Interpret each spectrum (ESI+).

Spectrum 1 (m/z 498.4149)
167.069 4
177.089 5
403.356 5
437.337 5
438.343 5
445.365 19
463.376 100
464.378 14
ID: Ion C29H56NO5+, likely [M+NH4]+ of C29H52O5; structure open. Confidence 0.93. Retention 761 s.
Peak assignments: 463.376 C29H51O4+ | 445.365 C29H49O3+ | 403.356 C27H47O2+ | 167.069 C9H11O3+
Structure candidates for C29H52O5 [M+NH4]+, most likely first: CCCCCCCCCCCCC(O)CC1OC2OC3(C)CCC4C(C)CCC(C1C)C24OO3 (10%) | something else (90%)

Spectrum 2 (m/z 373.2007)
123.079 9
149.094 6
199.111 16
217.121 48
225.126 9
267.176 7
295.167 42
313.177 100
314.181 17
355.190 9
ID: Ion formula C22H29O5+; adduct and structure open. Confidence 1.00. Retention 783 s.
Peak assignments: 355.190 C22H27O4+ | 313.177 C20H25O3+ | 295.167 C20H23O2+ | 225.126 C16H17O+ | 217.121 C14H17O2+ | 199.111 C14H15O+ | 149.094 C10H13O+ | 123.079 C8H11O+

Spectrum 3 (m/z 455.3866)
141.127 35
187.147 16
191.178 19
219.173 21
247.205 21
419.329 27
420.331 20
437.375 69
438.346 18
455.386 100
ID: Ion formula C31H51O2+; adduct and structure open. Confidence 0.99. Retention 807 s.
Peak assignments: 455.386 precursor | 437.375 C31H49O+ | 247.205 C17H27O+ | 219.173 C15H23O+ | 191.178 C14H23+ | 187.147 C14H19+ | 141.127 C9H17O+

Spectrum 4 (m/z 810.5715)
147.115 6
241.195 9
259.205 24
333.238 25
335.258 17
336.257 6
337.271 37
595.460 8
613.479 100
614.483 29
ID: Unknown. Retention 806 s.

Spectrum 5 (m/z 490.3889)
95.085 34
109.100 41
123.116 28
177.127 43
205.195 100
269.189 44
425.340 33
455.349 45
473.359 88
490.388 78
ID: Ion formula C30H52NO4+; adduct and structure open. Confidence 0.97. Retention 767 s.
Peak assignments: 490.388 precursor | 473.359 C30H49O4+ | 455.349 C30H47O3+ | 425.340 C29H45O2+ | 269.189 C19H25O+ | 205.195 C15H25+ | 177.127 C12H17O+ | 123.116 C9H15+ | 109.100 C8H13+ | 95.085 C7H11+

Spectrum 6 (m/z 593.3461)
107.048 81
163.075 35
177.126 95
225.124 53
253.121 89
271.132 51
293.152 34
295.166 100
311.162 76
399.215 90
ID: Unknown. Retention 743 s.

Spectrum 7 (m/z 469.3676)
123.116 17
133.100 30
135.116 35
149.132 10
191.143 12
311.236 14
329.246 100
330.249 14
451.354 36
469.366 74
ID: Ion formula C31H49O3+; adduct and structure open. Confidence 1.00. Retention 796 s.
Peak assignments: 469.366 precursor | 451.354 C31H47O2+ | 329.246 C22H33O2+ | 311.236 C22H31O+ | 191.143 C13H19O+ | 149.132 C11H17+ | 135.116 C10H15+ | 123.116 C9H15+

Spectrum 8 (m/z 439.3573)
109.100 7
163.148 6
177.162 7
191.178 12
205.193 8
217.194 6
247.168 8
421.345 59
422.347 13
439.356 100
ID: Ion formula C30H47O2+; adduct and structure open. Likely class: Prenol lipids. Confidence 1.00. Retention 813 s.
Peak assignments: 439.356 precursor | 421.345 C30H45O+ | 247.168 C16H23O2+ | 217.194 C16H25+ | 205.193 C15H25+ | 191.178 C14H23+ | 177.162 C13H21+ | 163.148 C12H19+ | 109.100 C8H13+

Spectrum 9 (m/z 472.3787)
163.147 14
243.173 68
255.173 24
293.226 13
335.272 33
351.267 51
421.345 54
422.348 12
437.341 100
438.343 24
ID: Ion C30H50NO3+, likely [M+NH4]+ of C30H46O3; structure open. Confidence 0.93. Retention 742 s.
Peak assignments: 437.341 C30H45O2+ | 255.173 C18H23O+ | 243.173 C17H23O+ | 163.147 C12H19+

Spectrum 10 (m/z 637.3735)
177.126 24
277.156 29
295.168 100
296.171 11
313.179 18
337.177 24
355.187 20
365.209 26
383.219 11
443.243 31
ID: Not annotated. Retention 794 s.

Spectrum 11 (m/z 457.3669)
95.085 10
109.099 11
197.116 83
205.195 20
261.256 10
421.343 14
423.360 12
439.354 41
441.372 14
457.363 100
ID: Ion formula C30H49O3+; adduct and structure open. Likely class: Prenol lipids. Confidence 1.00. Retention 775 s.
Peak assignments: 457.363 precursor | 439.354 C30H47O2+ | 421.343 C30H45O+ | 261.256 C19H33+ | 197.116 C11H17O3+ | 95.085 C7H11+
Structure candidates for C30H48O3 [M+H]+, most likely first: Katonic acid, CC1(C(=O)O)CCC2(C)CCC3(C)C(=CCC4C5(C)CCC(O)C(C)(C)C5CCC43C)C2C1 (9%) | 28-oxoallobetulin, CC1(C)CCC23CCC4(C)C(CCC5C6(C)CCC(O)C(C)(C)C6CCC54C)C2C1OC3=O (3%) | something else (88%)

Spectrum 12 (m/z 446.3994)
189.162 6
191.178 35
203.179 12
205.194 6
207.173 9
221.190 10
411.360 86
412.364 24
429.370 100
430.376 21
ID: Ion C29H52NO2+, likely [M+NH4]+ of C29H48O2; structure open. Confidence 0.96. Retention 770 s.
Peak assignments: 429.370 C29H49O2+ | 411.360 C29H47O+ | 207.173 C14H23O+ | 205.194 C15H25+ | 203.179 C15H23+ | 191.178 C14H23+ | 189.162 C14H21+

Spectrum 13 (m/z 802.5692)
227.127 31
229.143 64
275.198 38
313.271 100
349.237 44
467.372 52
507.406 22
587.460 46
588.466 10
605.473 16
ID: No annotation. Retention 777 s.

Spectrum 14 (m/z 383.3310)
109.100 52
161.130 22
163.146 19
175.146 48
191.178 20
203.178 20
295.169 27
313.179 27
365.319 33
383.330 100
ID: Ion formula C27H43O+; adduct and structure open. Confidence 1.00. Retention 748 s.
Peak assignments: 383.330 precursor | 365.319 C27H41+ | 203.178 C15H23+ | 191.178 C14H23+ | 175.146 C13H19+ | 163.146 C12H19+ | 109.100 C8H13+

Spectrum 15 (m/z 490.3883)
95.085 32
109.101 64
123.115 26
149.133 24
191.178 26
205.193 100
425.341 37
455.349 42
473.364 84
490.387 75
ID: Ion C30H52NO4+, likely [M+NH4]+ of C30H48O4; structure open. Confidence 0.93. Retention 764 s.
Peak assignments: 490.387 precursor | 455.349 C30H47O3+ | 425.341 C29H45O2+ | 205.193 C15H25+ | 191.178 C14H23+ | 149.133 C11H17+ | 109.101 C8H13+ | 95.085 C7H11+

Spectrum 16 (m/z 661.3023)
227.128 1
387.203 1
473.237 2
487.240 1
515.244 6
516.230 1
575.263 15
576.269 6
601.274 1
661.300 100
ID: Not annotated. Retention 782 s.

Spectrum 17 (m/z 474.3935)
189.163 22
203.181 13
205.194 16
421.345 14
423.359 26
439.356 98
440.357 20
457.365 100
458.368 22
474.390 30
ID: Ion C30H52NO3+, likely [M+NH4]+ of C30H48O3; structure open. Confidence 0.97. Retention 803 s.
Peak assignments: 474.390 precursor | 457.365 C30H49O3+ | 439.356 C30H47O2+ | 421.345 C30H45O+ | 205.194 C15H25+ | 189.163 C14H21+

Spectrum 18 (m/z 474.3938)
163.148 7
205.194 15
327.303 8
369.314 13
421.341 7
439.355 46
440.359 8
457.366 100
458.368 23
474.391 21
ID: Ion formula C30H52NO3+; adduct and structure open. Confidence 1.00. Retention 774 s.
Peak assignments: 474.391 precursor | 457.366 C30H49O3+ | 439.355 C30H47O2+ | 369.314 C26H41O+ | 327.303 C24H39+ | 205.194 C15H25+

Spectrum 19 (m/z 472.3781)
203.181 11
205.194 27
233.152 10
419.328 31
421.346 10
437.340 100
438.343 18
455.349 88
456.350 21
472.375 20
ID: Ion C30H50NO3+, likely [M+NH4]+ of C30H46O3; structure open. Confidence 0.94. Retention 784 s.
Peak assignments: 472.375 precursor | 455.349 C30H47O3+ | 437.340 C30H45O2+ | 419.328 C30H43O+ | 233.152 C15H21O2+ | 205.194 C15H25+

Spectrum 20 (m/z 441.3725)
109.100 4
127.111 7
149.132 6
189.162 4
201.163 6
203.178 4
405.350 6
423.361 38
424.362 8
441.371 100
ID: Ion formula C30H49O2+; adduct and structure open. Likely class: Prenol lipids. Confidence 1.00. Retention 794 s.
Peak assignments: 441.371 precursor | 423.361 C30H47O+ | 405.350 C30H45+ | 203.178 C15H23+ | 201.163 C15H21+ | 189.162 C14H21+ | 149.132 C11H17+ | 127.111 C8H15O+ | 109.100 C8H13+

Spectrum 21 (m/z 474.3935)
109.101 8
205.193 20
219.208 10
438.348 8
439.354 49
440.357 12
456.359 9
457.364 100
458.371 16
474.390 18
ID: Ion formula C30H52NO3+; adduct and structure open. Confidence 1.00. Retention 819 s.
Peak assignments: 474.390 precursor | 458.371 C30H50O3+• | 457.364 C30H49O3+ | 439.354 C30H47O2+ | 205.193 C15H25+ | 109.101 C8H13+

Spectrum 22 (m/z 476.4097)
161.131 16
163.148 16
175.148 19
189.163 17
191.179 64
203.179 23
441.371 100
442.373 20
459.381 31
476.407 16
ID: Ion formula C30H54NO3+; adduct and structure open. Confidence 1.00. Retention 751 s.
Peak assignments: 476.407 precursor | 459.381 C30H51O3+ | 441.371 C30H49O2+ | 203.179 C15H23+ | 191.179 C14H23+ | 189.163 C14H21+ | 175.148 C13H19+ | 163.148 C12H19+

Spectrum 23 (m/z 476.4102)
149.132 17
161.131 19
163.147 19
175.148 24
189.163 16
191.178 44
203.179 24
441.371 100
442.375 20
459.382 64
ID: Ion C30H54NO3+, likely [M+NH4]+ of C30H50O3; structure open. Confidence 0.99. Retention 767 s.
Peak assignments: 459.382 C30H51O3+ | 441.371 C30H49O2+ | 203.179 C15H23+ | 191.178 C14H23+ | 189.163 C14H21+ | 175.148 C13H19+ | 163.147 C12H19+ | 149.132 C11H17+

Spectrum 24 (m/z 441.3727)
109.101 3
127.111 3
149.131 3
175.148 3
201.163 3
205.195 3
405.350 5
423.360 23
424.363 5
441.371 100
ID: Ion formula C30H49O2+; adduct and structure open. Confidence 1.00. Retention 790 s.
Peak assignments: 441.371 precursor | 423.360 C30H47O+ | 405.350 C30H45+ | 205.195 C15H25+ | 201.163 C15H21+ | 175.148 C13H19+ | 127.111 C8H15O+ | 109.101 C8H13+

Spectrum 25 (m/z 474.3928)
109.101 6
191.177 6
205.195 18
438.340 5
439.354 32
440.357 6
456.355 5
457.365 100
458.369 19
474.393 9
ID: Ion formula C30H52NO3+; adduct and structure open. Confidence 1.00. Retention 815 s.
Peak assignments: 474.393 precursor | 457.365 C30H49O3+ | 439.354 C30H47O2+ | 205.195 C15H25+ | 109.101 C8H13+

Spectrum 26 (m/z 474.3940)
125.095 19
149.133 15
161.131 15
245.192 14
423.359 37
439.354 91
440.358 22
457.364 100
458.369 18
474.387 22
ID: Ion formula C30H52NO3+; adduct and structure open. Confidence 1.00. Retention 799 s.
Peak assignments: 474.387 precursor | 457.364 C30H49O3+ | 439.354 C30H47O2+ | 125.095 C8H13O+

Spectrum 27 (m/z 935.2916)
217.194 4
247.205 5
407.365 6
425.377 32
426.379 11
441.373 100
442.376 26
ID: No confident match or formula. Retention 755 s.

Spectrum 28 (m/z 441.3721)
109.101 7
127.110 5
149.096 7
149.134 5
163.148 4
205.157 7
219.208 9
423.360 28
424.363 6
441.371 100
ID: Ion C30H49O2+, likely [M+H]+ of C30H48O2; structure open. Confidence 1.00. Retention 797 s.
Peak assignments: 441.371 precursor | 423.360 C30H47O+ | 205.157 C14H21O+ | 163.148 C12H19+ | 149.096 C10H13O+ | 109.101 C8H13+
Structure candidates, most likely first: Protopanaxatriol, CC(C)=CCCC(C)(O)C1CCC2(C)C1C(O)CC1C3(C)CCC(O)C(C)(C)C3C(O)CC12C as [M+H-2H2O]+ (16%) | Soyaspongenol C, CC1(C)C=CC2(C)CCC3(C)C(=CCC4C5(C)CCC(O)C(C)(CO)C5CCC43C)C2C1 as [M+H]+ (7%) | Daturaolone, CC1(C)CCC2(C)CCC3(C)C(=CCC4C5(C)CCC(=O)C(C)(C)C5C(O)CC43C)C2C1 as [M+H]+ (5%) | something else (72%)

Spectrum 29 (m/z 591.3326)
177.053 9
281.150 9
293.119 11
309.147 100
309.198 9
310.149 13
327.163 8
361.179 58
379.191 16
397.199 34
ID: No annotation. Retention 805 s.

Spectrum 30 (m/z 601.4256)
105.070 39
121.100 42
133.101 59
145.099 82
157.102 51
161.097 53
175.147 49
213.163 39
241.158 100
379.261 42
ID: Ion formula C40H57O4+; adduct and structure open. Likely class: Prenol lipids. Confidence 1.00. Retention 771 s.
Peak assignments: 379.261 C26H35O2+ | 241.158 C17H21O+ | 213.163 C16H21+ | 175.147 C13H19+ | 105.070 C8H9+

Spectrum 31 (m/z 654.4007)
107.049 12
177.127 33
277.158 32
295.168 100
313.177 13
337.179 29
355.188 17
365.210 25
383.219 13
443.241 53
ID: Unassigned. Retention 793 s.

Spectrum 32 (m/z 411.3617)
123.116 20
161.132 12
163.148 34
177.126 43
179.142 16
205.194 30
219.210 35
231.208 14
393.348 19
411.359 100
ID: Ion formula C29H47O+; adduct and structure open. Confidence 1.00. Retention 815 s.
Peak assignments: 411.359 precursor | 393.348 C29H45+ | 219.210 C16H27+ | 205.194 C15H25+ | 179.142 C12H19O+ | 177.126 C12H17O+ | 163.148 C12H19+ | 123.116 C9H15+

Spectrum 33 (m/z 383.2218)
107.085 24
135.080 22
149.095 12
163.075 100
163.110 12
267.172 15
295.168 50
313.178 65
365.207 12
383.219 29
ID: Ion formula C24H31O4+; adduct and structure open. Confidence 0.97. Retention 778 s.
Peak assignments: 383.219 precursor | 313.178 C20H25O3+ | 295.168 C20H23O2+ | 267.172 C19H23O+ | 163.110 C11H15O+ | 163.075 C10H11O2+ | 149.095 C10H13O+ | 135.080 C9H11O+ | 107.085 C8H11+

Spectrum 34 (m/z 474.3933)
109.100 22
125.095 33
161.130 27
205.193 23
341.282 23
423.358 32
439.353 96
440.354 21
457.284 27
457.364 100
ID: Ion C30H52NO3+, likely [M+NH4]+ of C30H48O3; structure open. Confidence 0.95. Retention 785 s.
Peak assignments: 457.364 C30H49O3+ | 439.353 C30H47O2+ | 341.282 C24H37O+ | 125.095 C8H13O+ | 109.100 C8H13+

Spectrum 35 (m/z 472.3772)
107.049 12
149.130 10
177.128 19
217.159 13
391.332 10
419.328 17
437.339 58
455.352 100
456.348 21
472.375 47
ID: Ion formula C30H50NO3+; adduct and structure open. Confidence 0.95. Retention 763 s.
Peak assignments: 472.375 precursor | 455.352 C30H47O3+ | 437.339 C30H45O2+ | 419.328 C30H43O+ | 391.332 C29H43+ | 107.049 C7H7O+

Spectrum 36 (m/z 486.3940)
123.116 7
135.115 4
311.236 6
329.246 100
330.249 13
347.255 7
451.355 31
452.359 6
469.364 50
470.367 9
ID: Ion formula C31H52NO3+; adduct and structure open. Confidence 1.00. Retention 795 s.
Peak assignments: 469.364 C31H49O3+ | 451.355 C31H47O2+ | 347.255 C22H35O3+ | 329.246 C22H33O2+ | 311.236 C22H31O+ | 135.115 C10H15+ | 123.116 C9H15+

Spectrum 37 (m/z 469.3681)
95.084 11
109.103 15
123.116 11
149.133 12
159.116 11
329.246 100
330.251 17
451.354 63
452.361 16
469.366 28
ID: Ion formula C31H49O3+; adduct and structure open. Confidence 0.99. Retention 777 s.
Peak assignments: 469.366 precursor | 452.361 C31H48O2+• | 451.354 C31H47O2+ | 329.246 C22H33O2+ | 159.116 C12H15+ | 149.133 C11H17+ | 123.116 C9H15+ | 95.084 C7H11+

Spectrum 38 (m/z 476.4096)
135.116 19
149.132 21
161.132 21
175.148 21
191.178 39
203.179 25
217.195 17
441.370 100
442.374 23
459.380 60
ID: Ion formula C30H54NO3+; adduct and structure open. Confidence 1.00. Retention 772 s.
Peak assignments: 459.380 C30H51O3+ | 441.370 C30H49O2+ | 217.195 C16H25+ | 191.178 C14H23+ | 175.148 C13H19+ | 149.132 C11H17+ | 135.116 C10H15+

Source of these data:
Organism: Euphorbia amygdaloides
Instrument: Maxis II q-TOF
Preparation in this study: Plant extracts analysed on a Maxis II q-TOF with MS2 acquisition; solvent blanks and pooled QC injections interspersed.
Project: Various plant parts
Keywords: Euphorbia, LC-MS
